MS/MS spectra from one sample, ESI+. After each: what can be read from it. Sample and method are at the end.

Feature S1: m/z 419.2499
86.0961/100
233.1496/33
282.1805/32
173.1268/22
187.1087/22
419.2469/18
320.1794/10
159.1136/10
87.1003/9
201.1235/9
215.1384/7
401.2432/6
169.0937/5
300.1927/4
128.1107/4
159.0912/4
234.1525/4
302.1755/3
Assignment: C18H35N4O7+; most likely C18H34N4O7 as [M+H]+. No structure assigned. Confidence 0.91. It comes off at 104 s.
Candidates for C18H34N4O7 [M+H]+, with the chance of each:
- CC(C)CC(NC(=O)C(CO)NC(=O)C(N)C(C)C)C(=O)NC(C(=O)O)C(C)O (in silico): 0.08
- CCC(C)C(NC(=O)C(CO)NC(=O)C(N)C(C)C)C(=O)NC(C(=O)O)C(C)O (in silico): 0.03
- none of these: 0.89

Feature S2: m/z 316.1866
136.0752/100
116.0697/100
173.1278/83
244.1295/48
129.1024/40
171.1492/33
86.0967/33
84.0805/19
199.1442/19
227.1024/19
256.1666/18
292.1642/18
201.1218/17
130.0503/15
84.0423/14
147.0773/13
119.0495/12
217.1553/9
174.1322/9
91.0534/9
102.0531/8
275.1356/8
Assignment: C14H26N3O5+; most likely C14H25N3O5 as [M+H]+. No structure assigned. Confidence 0.94. It comes off at 93 s.

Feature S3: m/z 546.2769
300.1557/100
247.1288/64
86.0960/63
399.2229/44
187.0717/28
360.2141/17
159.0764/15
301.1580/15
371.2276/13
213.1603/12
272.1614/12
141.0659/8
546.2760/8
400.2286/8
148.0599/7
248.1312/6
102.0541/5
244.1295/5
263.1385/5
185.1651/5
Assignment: C23H40N5O10+; most likely C23H39N5O10 as [M+H]+. No structure assigned. Confidence 0.99. It comes off at 103 s.

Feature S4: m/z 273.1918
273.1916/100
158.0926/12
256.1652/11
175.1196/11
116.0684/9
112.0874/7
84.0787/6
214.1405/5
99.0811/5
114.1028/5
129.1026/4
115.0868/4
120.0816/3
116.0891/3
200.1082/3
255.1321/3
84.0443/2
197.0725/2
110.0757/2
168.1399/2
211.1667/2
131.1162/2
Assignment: C12H25N4O3+; most likely C12H24N4O3 as [M+H]+. No structure assigned. Confidence 0.98. It comes off at 117 s.
Candidates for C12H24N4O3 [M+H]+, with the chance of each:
- Arg-C6:0, CCCCCC(=O)NC(CCCNC(=N)N)C(=O)O (in silico): 0.13
- none of these: 0.87

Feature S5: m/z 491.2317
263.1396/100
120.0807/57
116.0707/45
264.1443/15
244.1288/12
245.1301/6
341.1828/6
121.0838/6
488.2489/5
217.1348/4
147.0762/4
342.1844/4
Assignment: C24H35N4O5S+; most likely C24H34N4O5S as [M+H]+. No structure assigned. Confidence 0.99. It comes off at 109 s.
Candidates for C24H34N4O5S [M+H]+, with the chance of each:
- CSCCC(NC(=O)C1CCCN1)C(=O)NC(Cc1ccccc1)C(=O)N1CCCC1C(=O)O (in silico): 0.15
- none of these: 0.85

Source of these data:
Organism listed for the study: Homo sapiens
Instrument: maXis
Sample metadata: medium: tryptic soy broth; strain: Bacteroides salyersiae CL02T12C01; method: C18 reverse phase, positive ESI, maXis Impact HD; setting: anaerobic; material: culture supernatant; extract: SPE, 100% methanol elution
Study: HMP cultures full set
